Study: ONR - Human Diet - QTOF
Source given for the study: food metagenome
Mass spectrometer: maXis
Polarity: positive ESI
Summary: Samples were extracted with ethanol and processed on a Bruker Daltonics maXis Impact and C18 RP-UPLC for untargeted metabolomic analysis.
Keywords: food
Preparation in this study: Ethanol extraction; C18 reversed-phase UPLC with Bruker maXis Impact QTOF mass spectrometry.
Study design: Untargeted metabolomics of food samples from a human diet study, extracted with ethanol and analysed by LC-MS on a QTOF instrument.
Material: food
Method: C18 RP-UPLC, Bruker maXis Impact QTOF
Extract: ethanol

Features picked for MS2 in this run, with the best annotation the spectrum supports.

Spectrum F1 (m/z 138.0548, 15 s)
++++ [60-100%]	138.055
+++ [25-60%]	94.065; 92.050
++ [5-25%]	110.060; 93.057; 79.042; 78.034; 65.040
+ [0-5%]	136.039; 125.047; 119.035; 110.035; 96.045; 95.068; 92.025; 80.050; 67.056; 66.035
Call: Composition C7H8NO2+; not identified further. Confidence 1.00.
Annotated peaks: 138.055 precursor | 110.060 C6H8NO+ (CO lost) | 96.045 C5H6NO+ (C2H2O lost) | 94.065 C6H8N+ (CO2 lost) | 93.057 C6H7N+• | 92.050 C6H6N+ (CH2O2 lost) | 79.042 C5H5N+• | 78.034 C5H4N+ (C2H4O2 lost)

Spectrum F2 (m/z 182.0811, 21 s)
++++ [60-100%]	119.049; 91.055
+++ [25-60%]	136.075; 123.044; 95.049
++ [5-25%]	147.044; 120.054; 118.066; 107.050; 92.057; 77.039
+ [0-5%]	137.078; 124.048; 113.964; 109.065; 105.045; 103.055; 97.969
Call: Neutral formula C9H11NO3 ([M+H]+); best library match Tyrosine, SMILES NC(Cc1ccc(O)cc1)C(=O)O. Isomers are not excluded.
Annotated peaks: 147.044 C9H7O2+ (H2O + NH3 lost) | 136.075 C8H10NO+ tyrosine immonium | 123.044 C7H7O2+ (C2H5NO lost) | 119.049 C8H7O+ (CH5NO2 lost) | 118.066 C8H8N+ (CH2O2 + H2O lost) | 109.065 C7H9O+ (C2H3NO2 lost) | 107.050 C7H7O+ hydroxybenzyl | 103.055 C8H7+ (CH5NO3 lost) | 95.049 C6H7O+ (C3H5NO2 lost) | 91.055 C7H7+ benzyl/tropylium | 77.039 C6H5+ phenyl

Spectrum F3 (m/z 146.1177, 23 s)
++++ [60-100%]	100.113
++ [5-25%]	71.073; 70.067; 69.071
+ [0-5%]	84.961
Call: Composition C7H16NO2+; not identified further. Confidence 1.00.
Annotated peaks: 100.113 C6H14N+ (CH2O2 lost)

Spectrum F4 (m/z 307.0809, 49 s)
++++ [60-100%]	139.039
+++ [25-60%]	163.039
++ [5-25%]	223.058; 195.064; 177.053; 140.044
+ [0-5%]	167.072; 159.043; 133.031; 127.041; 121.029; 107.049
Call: [M+H]+, C15H14O7, Oc1cc(O)c2c(c1)OC(c1cc(O)c(O)c(O)c1)C(O)C2, Epigallocatechin [level 2].
Annotated peaks: 163.039 C9H7O3+ (C6H8O4 lost) | 139.039 C7H7O3+ (C8H8O4 lost)

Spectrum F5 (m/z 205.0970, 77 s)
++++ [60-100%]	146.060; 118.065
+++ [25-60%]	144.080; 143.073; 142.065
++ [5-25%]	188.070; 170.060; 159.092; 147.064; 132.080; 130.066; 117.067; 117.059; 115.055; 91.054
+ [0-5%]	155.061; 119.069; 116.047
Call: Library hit: Tryptophan; C11H12N2O2; [M+H]+; NC(Cc1c[nH]c2ccccc12)C(=O)O.
Annotated peaks: 188.070 C11H10NO2+ (NH3 lost) | 170.060 C11H8NO+ (H2O + NH3 lost) | 159.092 C10H11N2+ tryptophan immonium | 146.060 C9H8NO+ (C2H5NO lost) | 144.080 C10H10N+ (CH3NO2 lost) | 143.073 C10H9N+• | 142.065 C10H8N+ (CH5NO2 lost) | 132.080 C9H10N+ (C2H3NO2 lost) | 130.066 C9H8N+ indolylmethyl (quinolinium) | 118.065 C8H8N+ (C3H5NO2 lost) | 115.055 C9H7+ (C2H6N2O2 lost) | 91.054 C7H7+ (C4H6N2O2 lost)

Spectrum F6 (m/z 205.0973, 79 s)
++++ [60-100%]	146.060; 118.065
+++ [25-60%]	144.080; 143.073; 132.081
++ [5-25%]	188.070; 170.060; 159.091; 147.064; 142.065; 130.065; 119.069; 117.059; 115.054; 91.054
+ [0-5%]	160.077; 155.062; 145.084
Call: [M+H]+ of Tryptophan (C11H12N2O2); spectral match. NC(Cc1c[nH]c2ccccc12)C(=O)O.
Annotated peaks: 188.070 C11H10NO2+ (NH3 lost) | 170.060 C11H8NO+ (H2O + NH3 lost) | 159.091 C10H11N2+ tryptophan immonium | 146.060 C9H8NO+ (C2H5NO lost) | 144.080 C10H10N+ (CH3NO2 lost) | 143.073 C10H9N+• | 142.065 C10H8N+ (CH5NO2 lost) | 132.081 C9H10N+ (C2H3NO2 lost) | 130.065 C9H8N+ indolylmethyl (quinolinium) | 118.065 C8H8N+ (C3H5NO2 lost) | 115.054 C9H7+ (C2H6N2O2 lost) | 91.054 C7H7+ (C4H6N2O2 lost)

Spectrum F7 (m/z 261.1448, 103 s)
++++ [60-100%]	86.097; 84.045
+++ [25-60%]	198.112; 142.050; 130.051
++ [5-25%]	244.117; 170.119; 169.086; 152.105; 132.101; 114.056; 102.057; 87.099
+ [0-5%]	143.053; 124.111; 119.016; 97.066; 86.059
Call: C11H20N2O5, seen as [M+H]+. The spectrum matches gamma-Glutamylleucine, CC(C)CC(NC(=O)CCC(N)C(=O)O)C(=O)O (MSI level 2). Stereochemistry is not determined.
Annotated peaks: 170.119 C9H16NO2+ (C2H5NO3 lost) | 142.050 C6H8NO3+ (C5H13NO2 lost) | 132.101 C6H14NO2+ (C5H7NO3 lost) | 130.051 C5H8NO3+ (C6H13NO2 lost) | 86.097 C5H12N+ (C6H9NO5 lost) | 84.045 C4H6NO+ (C7H15NO4 lost)

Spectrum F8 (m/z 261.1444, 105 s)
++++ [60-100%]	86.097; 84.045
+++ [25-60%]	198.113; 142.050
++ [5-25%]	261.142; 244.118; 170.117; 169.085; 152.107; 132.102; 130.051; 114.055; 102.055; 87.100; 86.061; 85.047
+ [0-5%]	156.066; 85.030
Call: gamma-Glutamylleucine, CC(C)CC(NC(=O)CCC(N)C(=O)O)C(=O)O or a close isomer (C11H20N2O5, [M+H]+). Confidence 0.91.
Annotated peaks: 261.142 precursor | 244.118 C11H18NO5+ (NH3 lost) | 198.113 C10H16NO3+ (CH5NO2 lost) | 169.085 C9H13O3+ (C2H8N2O2 lost) | 152.107 C9H14NO+ (C2H7NO4 lost) | 142.050 C6H8NO3+ (C5H13NO2 lost) | 132.102 C6H14NO2+ (C5H7NO3 lost) | 130.051 C5H8NO3+ (C6H13NO2 lost) | 114.055 C5H8NO2+ (C6H13NO3 lost) | 102.055 C4H8NO2+ (C7H13NO3 lost) | 86.097 C5H12N+ (C6H9NO5 lost) | 86.061 C4H8NO+ (C7H13NO4 lost) | 84.045 C4H6NO+ (C7H15NO4 lost)
Possible structures for C11H20N2O5 [M+H]+ (probability): gamma-Glutamylleucine, CC(C)CC(NC(=O)CCC(N)C(=O)O)C(=O)O (0.48) | gamma-Glu-Ile, CCC(C)C(NC(=O)CCC(N)C(=O)O)C(=O)O (0.05) | CC(C)CC(NC(CCC(N)=O)C(=O)O)C(=O)O (0.04) | Glu-Leu, CC(C)CC(NC(=O)C(N)CCC(=O)O)C(=O)O (0.03) | not listed (0.40)

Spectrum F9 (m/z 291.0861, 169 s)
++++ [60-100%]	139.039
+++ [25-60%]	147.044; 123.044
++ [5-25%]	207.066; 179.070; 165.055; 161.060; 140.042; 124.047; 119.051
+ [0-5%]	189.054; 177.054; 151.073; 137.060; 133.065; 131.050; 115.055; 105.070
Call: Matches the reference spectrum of epicatechin. Formula C15H14O6, ion [M+H]+, structure Oc1cc(O)c2c(c1)OC(c1ccc(O)c(O)c1)C(O)C2. The isomer 3`,4,4`,5,7-Pentahydroxyflavan (Oc1cc(O)c2c(c1)OC(c1ccc(O)c(O)c1)CC2O) fits about as well.
Annotated peaks: 207.066 C11H11O4+ (C4H4O2 lost) | 189.054 C11H9O3+ (C4H6O3 lost) | 179.070 C10H11O3+ (C5H4O3 lost) | 165.055 C9H9O3+ (C6H6O3 lost) | 161.060 C10H9O2+ (C5H6O4 lost) | 147.044 C9H7O2+ (C6H8O4 lost) | 139.039 C7H7O3+ (C8H8O3 lost) | 133.065 C9H9O+ (C6H6O5 lost) | 131.050 C9H7O+ (C6H8O5 lost) | 123.044 C7H7O2+ (C8H8O4 lost) | 115.055 C9H7+ (C6H8O6 lost)

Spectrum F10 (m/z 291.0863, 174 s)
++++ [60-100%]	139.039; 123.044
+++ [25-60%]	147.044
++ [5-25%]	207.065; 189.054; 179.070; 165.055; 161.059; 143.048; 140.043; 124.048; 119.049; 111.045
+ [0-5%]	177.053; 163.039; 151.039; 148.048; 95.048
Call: C15H14O6, seen as [M+H]+. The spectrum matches epicatechin, Oc1cc(O)c2c(c1)OC(c1ccc(O)c(O)c1)C(O)C2 (MSI level 2). The spectrum does not separate it from 3`,4,4`,5,7-Pentahydroxyflavan (Oc1cc(O)c2c(c1)OC(c1ccc(O)c(O)c1)CC2O).
Annotated peaks: 207.065 C11H11O4+ (C4H4O2 lost) | 179.070 C10H11O3+ (C5H4O3 lost) | 165.055 C9H9O3+ (C6H6O3 lost) | 163.039 C9H7O3+ (C6H8O3 lost) | 161.059 C10H9O2+ (C5H6O4 lost) | 151.039 C8H7O3+ (C7H8O3 lost) | 147.044 C9H7O2+ (C6H8O4 lost) | 139.039 C7H7O3+ (C8H8O3 lost) | 123.044 C7H7O2+ (C8H8O4 lost) | 119.049 C8H7O+ (C7H8O5 lost) | 111.045 C6H7O2+ (C9H8O4 lost)

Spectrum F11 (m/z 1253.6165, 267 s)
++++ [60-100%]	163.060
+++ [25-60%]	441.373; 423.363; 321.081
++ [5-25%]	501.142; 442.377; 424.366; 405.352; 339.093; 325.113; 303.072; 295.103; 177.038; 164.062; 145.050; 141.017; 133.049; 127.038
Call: Composition C59H97O28+; not identified further. Confidence 1.00.
Annotated peaks: 441.373 C30H49O2+ | 423.363 C30H47O+ | 405.352 C30H45+ | 339.093 C12H19O11+ | 325.113 C12H21O10+ | 303.072 C12H15O9+ | 295.103 C11H19O9+ | 163.060 C6H11O5+ | 145.050 C6H9O4+ | 133.049 C5H9O4+

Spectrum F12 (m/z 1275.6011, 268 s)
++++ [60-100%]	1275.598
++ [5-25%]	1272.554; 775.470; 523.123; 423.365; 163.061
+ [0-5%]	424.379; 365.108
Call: C59H96NaO28+; most likely C59H96O28 as [M+Na]+. No structure assigned. Another ion of the same compound would help confirm this. Confidence 0.90.
Annotated peaks: 1275.598 precursor | 775.470 C36H71O17+ | 365.108 C14H21O11+ | 163.061 C6H11O5+

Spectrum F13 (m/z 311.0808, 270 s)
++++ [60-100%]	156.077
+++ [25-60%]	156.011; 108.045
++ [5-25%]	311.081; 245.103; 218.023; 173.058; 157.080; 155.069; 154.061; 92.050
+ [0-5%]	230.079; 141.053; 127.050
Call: Composition C12H15N4O4S+; not identified further. Confidence 1.00.
Annotated peaks: 311.081 precursor | 245.103 C12H13N4O2+ (H2O2S lost) | 218.023 C6H8N3O4S+ (C6H7N lost) | 156.077 C6H10N3O2+ (C6H5NO2S lost) | 156.011 C6H6NO2S+ (C6H9N3O2 lost) | 154.061 C6H8N3O2+ (C6H7NO2S lost) | 127.050 C5H7N2O2+ (C7H8N2O2S lost) | 108.045 C6H6NO+ | 92.050 C6H6N+

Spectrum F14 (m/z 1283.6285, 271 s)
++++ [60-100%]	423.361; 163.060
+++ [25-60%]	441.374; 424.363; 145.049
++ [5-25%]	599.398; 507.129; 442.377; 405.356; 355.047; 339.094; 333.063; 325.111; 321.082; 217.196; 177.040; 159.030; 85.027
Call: C60H99O29+; most likely C60H98O29 as [M+H]+. No structure assigned. Confidence 0.93.
Annotated peaks: 507.129 C27H23O10+ | 441.374 C30H49O2+ | 423.361 C30H47O+ | 339.094 C12H19O11+ | 321.082 C12H17O10+ | 217.196 C16H25+ | 177.040 C6H9O6+ | 163.060 C6H11O5+ | 159.030 C6H7O5+ | 145.049 C6H9O4+

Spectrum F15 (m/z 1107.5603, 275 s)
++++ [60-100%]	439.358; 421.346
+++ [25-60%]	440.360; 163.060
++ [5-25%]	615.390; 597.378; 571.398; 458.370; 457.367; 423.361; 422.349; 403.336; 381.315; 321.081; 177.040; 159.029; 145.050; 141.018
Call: [M+H]+ of C53H86O24; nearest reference CC1(C)CC2C3=CCC4C5(C)CCC(OC6OC(C(=O)O)C(O)C(O)C6OC6OC(CO)C(O)C(O)C6O)C(C)(CO)C5CCC4(C)C3(C)CCC2(C)C(OC2OCC(O)C(OC3OC(CO)C(O)C(O)C3O)C2O)C1O, or a close isomer.
Annotated peaks: 615.390 C36H55O8+ | 457.367 C30H49O3+ | 439.358 C30H47O2+ | 421.346 C30H45O+ | 403.336 C30H43+ | 381.315 C27H41O+ | 163.060 C6H11O5+ | 159.029 C6H7O5+ | 145.050 C6H9O4+ | 141.018 C6H5O4+

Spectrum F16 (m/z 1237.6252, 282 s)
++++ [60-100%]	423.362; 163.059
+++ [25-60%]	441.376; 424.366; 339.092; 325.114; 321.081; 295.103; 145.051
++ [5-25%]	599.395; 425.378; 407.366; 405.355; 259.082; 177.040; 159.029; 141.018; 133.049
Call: Composition C59H97O27+; not identified further. Class: Prenol lipids. Confidence 0.97.
Annotated peaks: 425.378 C30H49O+ | 423.362 C30H47O+ | 407.366 C30H47+ | 339.092 C12H19O11+ | 325.114 C12H21O10+ | 321.081 C12H17O10+ | 295.103 C11H19O9+ | 259.082 C11H15O7+ | 177.040 C6H9O6+ | 163.059 C6H11O5+ | 159.029 C6H7O5+ | 145.051 C6H9O4+ | 141.018 C6H5O4+ | 133.049 C5H9O4+

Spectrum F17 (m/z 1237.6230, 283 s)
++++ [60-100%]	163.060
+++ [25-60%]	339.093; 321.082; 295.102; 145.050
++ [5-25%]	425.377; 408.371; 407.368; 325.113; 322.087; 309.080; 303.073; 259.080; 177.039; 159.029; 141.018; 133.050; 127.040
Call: Composition C59H97O27+; not identified further. Confidence 0.97.
Annotated peaks: 425.377 C30H49O+ | 407.368 C30H47+ | 339.093 C12H19O11+ | 325.113 C12H21O10+ | 321.082 C12H17O10+ | 303.073 C12H15O9+ | 295.102 C11H19O9+ | 177.039 C6H9O6+ | 163.060 C6H11O5+ | 159.029 C6H7O5+ | 145.050 C6H9O4+ | 141.018 C6H5O4+ | 133.050 C5H9O4+ | 127.040 C6H7O3+

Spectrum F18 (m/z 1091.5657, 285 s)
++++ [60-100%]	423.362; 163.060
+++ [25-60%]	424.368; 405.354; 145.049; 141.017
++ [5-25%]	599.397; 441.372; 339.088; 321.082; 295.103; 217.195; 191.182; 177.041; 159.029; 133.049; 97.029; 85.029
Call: C53H87O23+; most likely C53H86O23 as [M+H]+. No structure assigned. Confidence 0.95.
Annotated peaks: 441.372 C30H49O2+ | 423.362 C30H47O+ | 339.088 C19H15O6+ | 321.082 C12H17O10+ | 295.103 C11H19O9+ | 217.195 C16H25+ | 163.060 C6H11O5+ | 159.029 C6H7O5+ | 145.049 C6H9O4+ | 133.049 C5H9O4+ | 97.029 C5H5O2+ | 85.029 C4H5O2+
Possible structures for C53H86O23 [M+H]+ (probability): CC1(C)CC(OC2OCC(O)C(O)C2O)C2(C)CCC3(C)C(=CCC4C5(C)CCC(OC6OC(C(=O)O)C(O)C(O)C6OC6OC(CO)C(O)C(O)C6OC6OC(CO)C(O)C(O)C6O)C(C)(CO)C5CCC43C)C2C1 (in silico) (0.09) | CC1(C)CC2C3=CCC4C5(C)CCC(OC6OC(C(=O)O)C(O)C(O)C6OC6OC(CO)C(O)C(O)C6OC6OC(CO)C(O)C(O)C6O)C(C)(CO)C5CCC4(C)C3(C)CCC2(C)CC1OC1OCC(O)C(O)C1O (0.08) | not listed (0.83)

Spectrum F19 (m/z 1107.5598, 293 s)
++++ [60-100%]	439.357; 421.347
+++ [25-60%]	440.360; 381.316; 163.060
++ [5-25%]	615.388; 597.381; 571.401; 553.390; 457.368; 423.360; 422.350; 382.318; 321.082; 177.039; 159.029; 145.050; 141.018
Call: Level 3: C53H86O24 | [M+H]+ | CC1(C)CC2C3=CCC4C5(C)CCC(OC6OC(C(=O)O)C(O)C(O)C6OC6OC(CO)C(O)C(O)C6O)C(C)(CO)C5CCC4(C)C3(C)CCC2(C)C(OC2OCC(O)C(OC3OC(CO)C(O)C(O)C3O)C2O)C1O or isomer.
Annotated peaks: 615.388 C36H55O8+ | 457.368 C30H49O3+ | 439.357 C30H47O2+ | 421.347 C30H45O+ | 381.316 C27H41O+ | 321.082 C12H17O10+ | 163.060 C6H11O5+ | 159.029 C6H7O5+ | 145.050 C6H9O4+ | 141.018 C6H5O4+

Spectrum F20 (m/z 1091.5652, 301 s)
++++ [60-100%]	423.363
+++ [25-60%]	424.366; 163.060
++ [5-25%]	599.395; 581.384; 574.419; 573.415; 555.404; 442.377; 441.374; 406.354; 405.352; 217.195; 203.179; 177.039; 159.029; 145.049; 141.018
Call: C53H87O23+; most likely C53H86O23 as [M+H]+. No structure assigned. Confidence 0.98.
Annotated peaks: 441.374 C30H49O2+ | 423.363 C30H47O+ | 405.352 C30H45+ | 217.195 C16H25+ | 203.179 C15H23+ | 177.039 C6H9O6+ | 163.060 C6H11O5+ | 159.029 C6H7O5+ | 145.049 C6H9O4+ | 141.018 C6H5O4+
Possible structures for C53H86O23 [M+H]+ (probability): CC1(C)CC(OC2OCC(O)C(O)C2O)C2(C)CCC3(C)C(=CCC4C5(C)CCC(OC6OC(C(=O)O)C(O)C(O)C6OC6OC(CO)C(O)C(O)C6OC6OC(CO)C(O)C(O)C6O)C(C)(CO)C5CCC43C)C2C1 (in silico) (0.09) | CC1(C)CC2C3=CCC4C5(C)CCC(OC6OC(C(=O)O)C(O)C(O)C6OC6OC(CO)C(O)C(O)C6OC6OC(CO)C(O)C(O)C6O)C(C)(CO)C5CCC4(C)C3(C)CCC2(C)CC1OC1OCC(O)C(O)C1O (0.08) | not listed (0.83)

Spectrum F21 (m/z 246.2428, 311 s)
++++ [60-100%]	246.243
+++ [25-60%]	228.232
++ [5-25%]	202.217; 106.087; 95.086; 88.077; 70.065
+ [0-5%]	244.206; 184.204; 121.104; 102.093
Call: Composition C14H32NO2+; not identified further. Confidence 1.00.
Annotated peaks: 246.243 precursor | 228.232 C14H30NO+ (H2O lost) | 202.217 C12H28NO+ (C2H4O lost) | 95.086 C7H11+ (C7H21NO2 lost)

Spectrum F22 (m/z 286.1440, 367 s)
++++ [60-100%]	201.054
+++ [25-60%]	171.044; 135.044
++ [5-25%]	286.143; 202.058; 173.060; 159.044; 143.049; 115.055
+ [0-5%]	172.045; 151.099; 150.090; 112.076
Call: C17H19NO3, seen as [M+H]+. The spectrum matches Piperine, O=C(C=CC=Cc1ccc2c(c1)OCO2)N1CCCCC1 (MSI level 2).
Annotated peaks: 286.143 precursor | 201.054 C12H9O3+ (C5H11N lost) | 173.060 C11H9O2+ (C6H11NO lost) | 171.044 C11H7O2+ (C6H13NO lost) | 159.044 C10H7O2+ (C7H13NO lost) | 143.049 C10H7O+ (C7H13NO2 lost) | 135.044 C8H7O2+ (C9H13NO lost) | 115.055 C9H7+ (C8H13NO3 lost) | 112.076 C6H10NO+ (C11H10O2 lost)

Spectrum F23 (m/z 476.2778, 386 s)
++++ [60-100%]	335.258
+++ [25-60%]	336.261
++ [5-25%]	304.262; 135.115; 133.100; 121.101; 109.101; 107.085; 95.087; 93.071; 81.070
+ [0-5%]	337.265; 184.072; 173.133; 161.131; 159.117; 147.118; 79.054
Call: [M+H]+ of LPE 18:3, C23H42NO7P (rule-based lipid annotation).
Annotated peaks: 335.258 C21H35O3+ (C2H8NO4P lost) | 121.101 C9H13+ | 109.101 C8H13+ | 107.085 C8H11+ | 93.071 C7H9+ | 81.070 C6H9+

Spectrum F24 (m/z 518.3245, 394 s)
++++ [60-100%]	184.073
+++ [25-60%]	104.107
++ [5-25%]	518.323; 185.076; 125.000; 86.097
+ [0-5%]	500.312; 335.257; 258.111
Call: lysophosphatidylcholine; LPC 18:3; C26H48NO7P; [M+H]+.
Annotated peaks: 518.323 precursor | 184.073 C5H15NO4P+ | 125.000 C2H6O4P+ | 104.107 C5H14NO+ | 86.097 C5H12N+

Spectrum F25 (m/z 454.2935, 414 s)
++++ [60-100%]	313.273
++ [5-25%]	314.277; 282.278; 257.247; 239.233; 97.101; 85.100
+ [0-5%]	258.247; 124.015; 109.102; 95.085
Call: Level 3: LPE 16:0 | C21H44NO7P | [M+H]+.
Annotated peaks: 313.273 C19H37O3+ (C2H8NO4P lost) | 97.101 C7H13+ | 95.085 C7H11+

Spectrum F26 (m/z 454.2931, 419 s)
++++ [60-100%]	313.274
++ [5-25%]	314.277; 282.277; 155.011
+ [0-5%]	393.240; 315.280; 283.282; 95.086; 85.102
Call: Lipid: LPE 16:0 (C21H44NO7P, [M+H]+).
Annotated peaks: 313.274 C19H37O3+ (C2H8NO4P lost) | 155.011 C3H8O5P+

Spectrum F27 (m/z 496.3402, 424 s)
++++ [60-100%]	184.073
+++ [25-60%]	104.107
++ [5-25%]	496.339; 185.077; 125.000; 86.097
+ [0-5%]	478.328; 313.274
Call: lysophosphatidylcholine; LPC 16:0; C24H50NO7P; [M+H]+.
Annotated peaks: 496.339 precursor | 478.328 C24H49NO6P+ (H2O lost) | 313.274 C19H37O3+ (C5H14NO4P lost) | 184.073 C5H15NO4P+ | 125.000 C2H6O4P+ | 104.107 C5H14NO+ | 86.097 C5H12N+

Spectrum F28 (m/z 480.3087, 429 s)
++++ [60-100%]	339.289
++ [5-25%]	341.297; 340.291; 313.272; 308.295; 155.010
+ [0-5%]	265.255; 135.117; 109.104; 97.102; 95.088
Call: lysophosphatidylethanolamine; LPE 18:1; C23H46NO7P; [M+H]+. The chain is known only by its carbons and double bonds.
Annotated peaks: 339.289 C21H39O3+ (C2H8NO4P lost) | 308.295 C20H38NO+ (C3H9O6P lost) | 155.010 C3H8O5P+

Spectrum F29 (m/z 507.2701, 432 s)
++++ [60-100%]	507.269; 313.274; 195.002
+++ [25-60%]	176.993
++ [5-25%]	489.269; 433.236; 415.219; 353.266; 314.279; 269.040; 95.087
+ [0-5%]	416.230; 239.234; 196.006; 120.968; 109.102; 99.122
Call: [M+Na]+ of LPG 16:0, C22H45O9P. Confidence 0.91.
Annotated peaks: 507.269 precursor | 433.236 C21H38O7P+ (CH7NaO2 lost) | 353.266 C19H38NaO4+ (C3H7O5P lost) | 313.274 C19H37O3+ (C3H8NaO6P lost) | 269.040 C6H15NaO8P+ | 195.002 C3H9NaO6P+ | 176.993 C3H7NaO5P+ | 109.102 C8H13+ | 95.087 C7H11+
